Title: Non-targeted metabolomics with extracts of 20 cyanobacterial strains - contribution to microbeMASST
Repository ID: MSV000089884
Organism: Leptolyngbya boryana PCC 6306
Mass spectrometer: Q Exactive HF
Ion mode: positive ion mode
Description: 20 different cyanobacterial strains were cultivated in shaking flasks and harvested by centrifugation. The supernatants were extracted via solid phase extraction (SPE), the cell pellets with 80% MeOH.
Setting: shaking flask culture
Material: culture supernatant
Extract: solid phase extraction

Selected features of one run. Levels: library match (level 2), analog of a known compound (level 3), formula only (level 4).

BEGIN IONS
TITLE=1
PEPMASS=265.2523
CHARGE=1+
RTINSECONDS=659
95.086 100 C7H11+ loss of C11H22O
69.070 97 C5H9+ loss of C13H24O
81.070 91 C6H9+ loss of C12H24O
83.086 77 C6H11+ loss of C12H22O
97.102 55 C7H13+ loss of C11H20O
109.102 55 C8H13+ loss of C10H20O
67.055 50 C5H7+ loss of C13H26O
55.055 44 C4H7+
121.101 44 C9H13+ loss of C9H20O
265.252 44 C18H33O+ (precursor)
135.117 40 C10H15+ loss of C8H18O
57.071 33 C4H9+
93.070 33 C7H9+ loss of C11H24O
107.086 32 C8H11+ loss of C10H22O
149.133 31 C11H17+ loss of C7H16O
247.242 31 C18H31+ loss of H2O
123.117 28 C9H15+ loss of C9H18O
111.117 23 C8H15+ loss of C10H18O
71.086 21 C5H11+ loss of C13H22O
163.149 19 C12H19+ loss of C6H14O
79.055 14 C6H7+ loss of C12H26O
97.065 13 C6H9O+ loss of C12H24
219.120 13
137.133 12 C10H17+ loss of C8H16O
85.102 11 C6H13+ loss of C12H20O
151.149 10 C11H19+ loss of C7H14O
139.112 10 C9H15O+ loss of C9H18
111.081 10 C7H11O+ loss of C11H22
END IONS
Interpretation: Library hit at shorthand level: FA 18:1 | C18H34O2 | [M+H-H2O]+. The chain is known only by its carbons and double bonds. Class: fatty acid.

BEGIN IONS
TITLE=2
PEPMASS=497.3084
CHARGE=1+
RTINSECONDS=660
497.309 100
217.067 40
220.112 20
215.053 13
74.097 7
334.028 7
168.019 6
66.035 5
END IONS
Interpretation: No annotation.

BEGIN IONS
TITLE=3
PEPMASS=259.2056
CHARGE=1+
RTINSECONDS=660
259.205 100 C18H27O+ (precursor)
105.070 74 C8H9+ loss of C10H18O
147.117 70 C11H15+ loss of C7H12O
161.132 56 C12H17+ loss of C6H10O
173.132 42 C13H17+ loss of C5H10O
143.085 42 C11H11+ loss of C7H16O
185.132 39 C14H17+ loss of C4H10O
241.195 38
133.101 34 C10H13+ loss of C8H14O
145.101 32 C11H13+ loss of C7H14O
95.086 28 C7H11+ loss of C11H16O
81.070 28 C6H9+ loss of C12H18O
199.148 27 C15H19+ loss of C3H8O
159.117 27 C12H15+ loss of C6H12O
131.086 25 C10H11+ loss of C8H16O
171.117 25 C13H15+ loss of C5H12O
119.086 24 C9H11+ loss of C9H16O
117.070 23 C9H9+ loss of C9H18O
157.101 21 C12H13+ loss of C6H14O
91.055 21 C7H7+ loss of C11H20O
175.148 19 C13H19+ loss of C5H8O
69.070 19 C5H9+ loss of C13H18O
55.055 19 C4H7+
67.055 18 C5H7+ loss of C13H20O
129.070 16 C10H9+ loss of C8H18O
71.086 16 C5H11+ loss of C13H16O
93.070 16 C7H9+ loss of C11H18O
107.086 16 C8H11+ loss of C10H16O
END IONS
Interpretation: The ion is C18H27O+. Class: Fatty Acyls. Estimated probability 1.00.

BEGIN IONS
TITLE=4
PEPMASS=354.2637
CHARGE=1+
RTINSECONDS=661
294.243 100 C18H32NO2+ loss of C2H4O2
154.123 50 C9H16NO+
172.133 35 C9H18NO2+ loss of C11H18O2
276.232 21 C18H30NO+ loss of C2H6O3
100.113 16 C6H14N+
277.216 15 C18H29O2+ loss of C2H7NO2
218.040 14
354.265 14 C20H36NO4+ (precursor)
81.071 12 C6H9+
308.258 11
60.045 11 C2H6NO+
93.071 10 C7H9+
196.134 10 C11H18NO2+ loss of C9H18O2
107.086 10 C8H11+
67.055 10 C5H7+
71.086 10 C5H11+
109.102 9 C8H13+
259.206 9 C18H27O+ loss of C2H9NO3
95.086 8 C7H11+
79.055 8 C6H7+
137.096 7 C9H13O+
218.015 7
121.102 6 C9H13+
125.096 6 C8H13O+
135.117 6 C10H15+
294.278 6
292.226 6
69.070 6 C5H9+
END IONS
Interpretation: The ion is C20H36NO4+. Estimated probability 0.99.

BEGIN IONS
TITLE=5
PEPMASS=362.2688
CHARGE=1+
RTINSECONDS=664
74.097 100 C4H12N+
185.133 16 C14H17+ loss of C8H19NO3
57.071 10 C4H9+
243.175 10 C17H23O+ loss of C5H13NO2
221.158 6
159.117 6 C12H15+
225.164 4
135.081 4
109.065 4
END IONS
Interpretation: The ion is C22H36NO3+. Estimated probability 1.00.

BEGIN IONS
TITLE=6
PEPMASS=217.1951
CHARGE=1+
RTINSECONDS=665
217.195 100 C16H25+ (precursor)
133.101 49 C10H13+ loss of C6H12
147.117 41 C11H15+ loss of C5H10
119.086 39 C9H11+ loss of C7H14
161.133 38 C12H17+ loss of C4H8
121.101 31 C9H13+ loss of C7H12
135.117 28 C10H15+ loss of C6H10
95.086 27 C7H11+ loss of C9H14
105.070 26 C8H9+ loss of C8H16
81.070 23 C6H9+ loss of C10H16
109.102 21 C8H13+ loss of C8H12
93.070 20 C7H9+ loss of C9H16
107.086 19 C8H11+ loss of C8H14
91.055 19 C7H7+ loss of C9H18
175.148 17 C13H19+ loss of C3H6
67.055 16 C5H7+ loss of C11H18
123.117 11 C9H15+ loss of C7H10
79.055 10 C6H7+ loss of C10H18
55.055 7 C4H7+ loss of C12H18
69.071 7 C5H9+ loss of C11H16
149.133 7 C11H17+ loss of C5H8
83.086 6 C6H11+ loss of C10H14
57.071 6 C4H9+ loss of C12H16
189.164 5 C14H21+ loss of C2H4
71.086 3 C5H11+ loss of C11H14
97.102 3 C7H13+ loss of C9H12
137.133 2 C10H17+ loss of C6H8
131.086 2
END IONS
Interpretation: The ion is C16H25+. Estimated probability 1.00.

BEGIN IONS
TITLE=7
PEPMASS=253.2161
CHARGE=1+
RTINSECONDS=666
69.071 100 C5H9+ loss of C11H20O2
95.086 82 C7H11+ loss of C9H18O2
81.070 66 C6H9+ loss of C10H20O2
83.086 63 C6H11+ loss of C10H18O2
217.195 63 C16H25+ loss of 2 H2O
97.102 57 C7H13+ loss of C9H16O2
109.102 48 C8H13+ loss of C8H16O2
57.071 48 C4H9+ loss of C12H20O2
133.101 38 C10H13+ loss of C6H16O2
67.055 35 C5H7+ loss of C11H22O2
147.117 35
55.055 32 C4H7+ loss of C12H22O2
121.101 30 C9H13+ loss of C7H16O2
111.117 29 C8H15+ loss of C8H14O2
123.117 27 C9H15+ loss of C7H14O2
93.070 26 C7H9+ loss of C9H20O2
235.206 25 C16H27O+ loss of H2O
119.086 24 C9H11+ loss of C7H18O2
135.117 24 C10H15+ loss of C6H14O2
193.195 23 C14H25+ loss of C2H4O2
161.132 23
107.086 22 C8H11+ loss of C8H18O2
105.070 19 C8H9+ loss of C8H20O2
85.102 15 C6H13+ loss of C10H16O2
91.055 14 C7H7+ loss of C9H22O2
151.112 14 C10H15O+ loss of C6H14O
137.133 13 C10H17+ loss of C6H12O2
175.148 13 C13H19+ loss of C3H10O2
END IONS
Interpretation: The ion is C16H29O2+. Class: Fatty Acyls. Estimated probability 1.00.

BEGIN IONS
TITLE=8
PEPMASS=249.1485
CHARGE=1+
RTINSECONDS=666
231.138 100 C15H19O2+ loss of H2O
179.070 59 C10H11O3+ loss of C5H10
249.149 40 C15H21O3+ (precursor)
121.101 21 C9H13+ loss of C6H8O3
113.024 13 C5H5O3+ loss of C10H16
175.075 13 C11H11O2+ loss of C4H10O
95.086 10 C7H11+ loss of C8H10O3
81.070 9 C6H9+ loss of C9H12O3
213.127 8 C15H17O+ loss of 2 H2O
69.071 8 C5H9+ loss of C10H12O3
193.086 7 C11H13O3+ loss of C4H8
137.133 7 C10H17+ loss of C5H4O3
123.081 6 C8H11O+ loss of C7H10O2
161.060 5 C10H9O2+ loss of C5H12O
151.075 5 C9H11O2+ loss of C6H10O
189.127 5 C13H17O+ loss of C2H4O2
137.060 5 C8H9O2+ loss of C7H12O
162.067 5
203.143 4 C14H19O+ loss of CH2O2
189.091 4 C12H13O2+ loss of C3H8O
185.133 4 C14H17+ loss of CH2O2 + H2O
111.044 4
83.086 4
109.101 4
163.075 3
161.133 3
123.044 3
55.055 3
END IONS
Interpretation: Likely formula C15H20O3 ([M+H]+, ion C15H21O3+). Estimated probability 0.77.

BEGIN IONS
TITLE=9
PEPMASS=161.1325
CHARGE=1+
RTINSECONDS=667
161.133 100 C12H17+ (precursor)
119.086 68 C9H11+ loss of C3H6
105.070 58 C8H9+ loss of C4H8
133.101 46 C10H13+ loss of C2H4
133.065 31
91.055 30 C7H7+ loss of C5H10
93.071 12 C7H9+ loss of C5H8
81.070 12 C6H9+ loss of C6H8
79.055 10 C6H7+ loss of C6H10
67.055 9 C5H7+ loss of C7H10
95.086 6 C7H11+ loss of C5H6
69.070 4 C5H9+ loss of C7H8
57.071 3 C4H9+ loss of C8H8
143.086 3
88.022 3
128.063 3
55.055 3
89.899 2
60.901 2
END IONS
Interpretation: The ion is C12H17+. Estimated probability 1.00.

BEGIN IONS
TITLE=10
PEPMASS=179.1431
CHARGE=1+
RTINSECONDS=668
179.143 100 C12H19O+ (precursor)
81.070 81 C6H9+ loss of C6H10O
161.133 81 C12H17+ loss of H2O
95.086 80 C7H11+ loss of C5H8O
119.086 43 C9H11+ loss of C3H8O
133.102 36 C10H13+ loss of C2H6O
135.117 34 C10H15+ loss of C2H4O
67.055 32 C5H7+ loss of C7H12O
93.070 31 C7H9+ loss of C5H10O
105.070 25 C8H9+ loss of C4H10O
121.101 21 C9H13+ loss of C3H6O
107.086 20 C8H11+ loss of C4H8O
109.102 19 C8H13+ loss of C4H6O
79.055 17 C6H7+ loss of C6H12O
91.055 16 C7H7+ loss of C5H12O
123.081 12 C8H11O+ loss of C4H8
69.071 12 C5H9+ loss of C7H10O
97.065 11 C6H9O+ loss of C6H10
55.055 9 C4H7+ loss of C8H12O
109.065 9 C7H9O+ loss of C5H10
137.133 8 C10H17+ loss of C2H2O
83.086 8 C6H11+ loss of C6H8O
83.050 8 C5H7O+ loss of C7H12
56.966 8
137.096 7 C9H13O+ loss of C3H6
57.034 7 C3H5O+ loss of C9H14
161.097 7
85.065 6 C5H9O+ loss of C7H10
END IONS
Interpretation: The ion is C12H19O+. Estimated probability 1.00.

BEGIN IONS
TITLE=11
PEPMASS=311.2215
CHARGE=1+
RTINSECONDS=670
95.086 100 C7H11+
137.096 57 C9H13O+ loss of C9H18O3
293.211 56
57.071 54 C4H9+
155.107 54 C9H15O2+ loss of C9H16O2
81.070 50 C6H9+
67.055 46 C5H7+
109.101 42 C8H13+
69.070 39 C5H9+
93.070 38 C7H9+
85.065 38 C5H9O+
123.080 28 C8H11O+ loss of C10H20O3
119.086 28 C9H11+ loss of C9H20O4
133.101 27 C10H13+ loss of C8H18O4
55.055 27 C4H7+
83.086 26 C6H11+
151.112 26 C10H15O+ loss of C8H16O3
71.086 25 C5H11+
275.200 23
107.086 23 C8H11+
91.055 21 C7H7+
135.117 21 C10H15+ loss of C8H16O4
79.055 20 C6H7+
81.034 19 C5H5O+
99.081 19 C6H11O+
95.050 19 C6H7O+
97.102 18 C7H13+
121.101 17 C9H13+ loss of C9H18O4
END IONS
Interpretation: The ion is C18H31O4+. Estimated probability 1.00.

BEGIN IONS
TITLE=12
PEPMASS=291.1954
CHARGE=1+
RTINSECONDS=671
191.143 100 C13H19O+ loss of C5H8O2
135.081 13 C9H11O+ loss of C9H16O2
291.196 11 C18H27O3+ (precursor)
123.081 9 C8H11O+ loss of C10H16O2
69.071 5 C5H9+
69.034 5 C4H5O+
113.060 4 C6H9O2+ loss of C12H18O
151.076 4 C9H11O2+ loss of C9H16O
109.065 4
163.075 4
121.101 3
127.076 3
233.154 3
173.133 3
273.185 3
215.143 2
95.086 2
81.070 2
93.070 2
107.086 2
END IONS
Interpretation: The ion is C18H27O3+. Estimated probability 0.99.

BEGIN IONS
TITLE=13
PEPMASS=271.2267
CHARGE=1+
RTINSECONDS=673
69.070 100 C5H9+
95.086 64 C7H11+ loss of C9H20O3
83.086 57 C6H11+ loss of C10H20O3
81.070 57 C6H9+ loss of C10H22O3
97.102 56 C7H13+ loss of C9H18O3
55.055 33 C4H7+
147.117 29 C11H15+ loss of C5H16O3
111.117 27
67.055 26 C5H7+
217.197 26 C16H25+ loss of 3 H2O
133.101 25
135.117 24 C10H15+ loss of C6H16O3
213.128 22
121.102 22 C9H13+ loss of C7H18O3
109.102 21 C8H13+ loss of C8H18O3
119.086 21 C9H11+ loss of C7H20O3
93.070 21 C7H9+ loss of C9H22O3
71.050 21 C4H7O+
161.133 19
137.133 17 C10H17+ loss of C6H14O3
57.071 17 C4H9+
123.117 17 C9H15+ loss of C7H16O3
107.086 16 C8H11+ loss of C8H20O3
235.205 15
218.747 15
105.070 13 C8H9+ loss of C8H22O3
185.132 12
79.055 12 C6H7+ loss of C10H24O3
END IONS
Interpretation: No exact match. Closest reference: FA 18:1;O2 ([M+H]+ 315.2530), shifted by -44.0262 (-C2H4O). So [M+H]+ of C16H30O3. The formula is firmer than the structure.

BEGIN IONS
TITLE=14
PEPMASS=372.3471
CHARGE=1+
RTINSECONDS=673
74.097 100 C4H12N+
294.243 15
91.058 15
57.071 12 C4H9+
286.010 11
73.047 10
128.071 6 C6H10NO2+
265.793 5
283.263 5 C18H35O2+ loss of C4H11NO
285.014 4
197.796 4
134.973 4
END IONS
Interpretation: The ion is C22H46NO3+. Estimated probability 0.96.

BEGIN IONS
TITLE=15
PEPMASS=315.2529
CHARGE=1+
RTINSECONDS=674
81.070 100 C6H9+
95.086 87 C7H11+
109.102 78 C8H13+
67.055 65 C5H7+
135.117 50 C10H15+ loss of C8H20O4
69.071 47 C5H9+
279.232 46 C18H31O2+ loss of 2 H2O
71.086 46 C5H11+
113.096 40 C7H13O+
93.070 35 C7H9+
187.112 35
121.101 33 C9H13+ loss of C9H22O4
99.081 26 C6H11O+
119.086 23 C9H11+ loss of C9H24O4
261.223 22 C18H29O+ loss of 3 H2O
105.071 21 C8H9+
173.133 21 C13H17+ loss of C5H18O4
147.116 21 C11H15+ loss of C7H20O4
133.102 21 C10H13+ loss of C8H22O4
83.086 20 C6H11+
111.081 19 C7H11O+
79.055 18 C6H7+
158.981 17
85.102 17 C6H13+
107.086 16 C8H11+
51.060 15
END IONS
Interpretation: Likely formula C18H34O4 ([M+H]+, ion C18H35O4+). Estimated probability 0.84.

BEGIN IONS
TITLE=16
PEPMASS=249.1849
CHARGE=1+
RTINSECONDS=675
249.185 100 C16H25O2+ (precursor)
93.070 58 C7H9+ loss of C9H16O2
121.101 58 C9H13+ loss of C7H12O2
107.086 56 C8H11+ loss of C8H14O2
79.055 48 C6H7+ loss of C10H18O2
95.086 41 C7H11+ loss of C9H14O2
81.070 38 C6H9+ loss of C10H16O2
133.101 31 C10H13+ loss of C6H12O2
67.055 26 C5H7+ loss of C11H18O2
179.143 26 C12H19O+ loss of C4H6O
135.117 25 C10H15+ loss of C6H10O2
71.050 23 C4H7O+ loss of C12H18O
69.070 23 C5H9+ loss of C11H16O2
109.101 23 C8H13+ loss of C8H12O2
119.085 22 C9H11+ loss of C7H14O2
123.081 21 C8H11O+ loss of C8H14O
147.116 19 C11H15+ loss of C5H10O2
105.070 16 C8H9+ loss of C8H16O2
83.086 16 C6H11+ loss of C10H14O2
91.055 15 C7H7+ loss of C9H18O2
231.174 15
55.055 15 C4H7+ loss of C12H18O2
81.034 13 C5H5O+ loss of C11H20O
137.096 13 C9H13O+ loss of C7H12O
231.138 11
213.163 10
163.112 9
189.163 9
END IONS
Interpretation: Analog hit: FA 18:3;O | [M+H-H2O]+ | delta -28.0313 | -C2H4. That gives C16H25O2+. The link is tentative.

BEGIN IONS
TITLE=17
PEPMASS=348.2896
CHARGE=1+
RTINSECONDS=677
74.097 100 C4H12N+
307.135 24
325.144 15
218.915 13
57.071 12 C4H9+
305.119 9
100.110 3
51.908 3
END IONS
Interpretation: The ion is C22H38NO2+. Estimated probability 0.97.

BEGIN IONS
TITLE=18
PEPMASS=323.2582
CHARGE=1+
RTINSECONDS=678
123.044 100 C7H7O2+
69.071 41 C5H9+
83.086 30 C6H11+
323.256 26 C20H35O3+ (precursor)
95.086 25 C7H11+
57.071 20 C4H9+
81.071 20 C6H9+
111.044 19 C6H7O2+
147.081 16 C10H11O+ loss of C10H24O2
161.096 14 C11H13O+ loss of C9H22O2
71.086 13 C5H11+
97.102 12 C7H13+
55.055 12 C4H7+
109.101 11 C8H13+
107.086 11 C8H11+
133.101 10 C10H13+ loss of C10H22O3
113.023 10 C5H5O3+
141.055 10 C7H9O3+ loss of C13H26
67.055 9 C5H7+
147.117 9 C11H15+ loss of C9H20O3
121.101 9 C9H13+
175.112 9 C12H15O+ loss of C8H20O2
119.086 8 C9H11+
151.075 8 C9H11O2+ loss of C11H24O
137.060 8 C8H9O2+ loss of C12H26O
111.117 8 C8H15+
165.091 8 C10H13O2+ loss of C10H22O
105.070 8 C8H9+
END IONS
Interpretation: The ion is C20H35O3+. Estimated probability 1.00.

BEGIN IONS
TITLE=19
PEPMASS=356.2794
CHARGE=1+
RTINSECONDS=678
114.128 100 C7H16N+
296.259 80 C18H34NO2+ loss of C2H4O2
356.278 40 C20H38NO4+ (precursor)
81.070 29 C6H9+
109.101 22 C8H13+
74.097 21 C4H12N+
95.086 21 C7H11+
67.055 20 C5H7+
172.133 19 C9H18NO2+ loss of C11H20O2
154.123 19 C9H16NO+
278.248 17 C18H32NO+ loss of C2H6O3
128.144 16 C8H18N+
156.139 15 C9H18NO+
279.230 15
60.045 14 C2H6NO+
91.058 11
57.071 10 C4H9+
69.070 10 C5H9+
169.123 10 C10H17O2+ loss of C10H21NO2
338.270 8 C20H36NO3+ loss of H2O
73.047 8
79.055 8 C6H7+
139.112 8 C9H15O+
121.101 8 C9H13+
93.070 7 C7H9+
123.117 7 C9H15+
261.221 7
196.133 6 C11H18NO2+ loss of C9H20O2
END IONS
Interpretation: The ion is C20H38NO4+. Estimated probability 0.99.

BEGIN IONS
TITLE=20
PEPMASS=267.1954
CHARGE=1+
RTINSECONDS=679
95.086 100 C7H11+ loss of C9H16O3
123.081 91 C8H11O+ loss of C8H16O2
81.070 44 C6H9+ loss of C10H18O3
67.055 39 C5H7+
249.184 37
109.101 37 C8H13+ loss of C8H14O3
83.086 33 C6H11+ loss of C10H16O3
93.070 26 C7H9+ loss of C9H18O3
107.086 25 C8H11+ loss of C8H16O3
69.071 25 C5H9+ loss of C11H18O3
55.055 24 C4H7+
81.034 22 C5H5O+ loss of C11H22O2
57.071 21 C4H9+
79.055 18 C6H7+ loss of C10H20O3
137.096 18 C9H13O+ loss of C7H14O2
97.102 18 C7H13+ loss of C9H14O3
133.101 17 C10H13+ loss of C6H14O3
121.102 16 C9H13+ loss of C7H14O3
105.070 16 C8H9+ loss of C8H18O3
221.190 14 C15H25O+ loss of CH2O2
123.117 13 C9H15+ loss of C7H12O3
119.086 13 C9H11+ loss of C7H16O3
135.116 13 C10H15+ loss of C6H12O3
125.096 13 C8H13O+ loss of C8H14O2
85.102 12 C6H13+ loss of C10H14O3
147.117 12 C11H15+ loss of C5H12O3
71.050 11 C4H7O+ loss of C12H20O2
225.127 9
END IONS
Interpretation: Level 3: related to FA 18:3;O, with -C2H4 (-28.0313 Da). Likely C16H26O3, observed as [M+H]+. Suggests C2H4 fewer (chain two carbons shorter). Treat the relationship as a lead only.
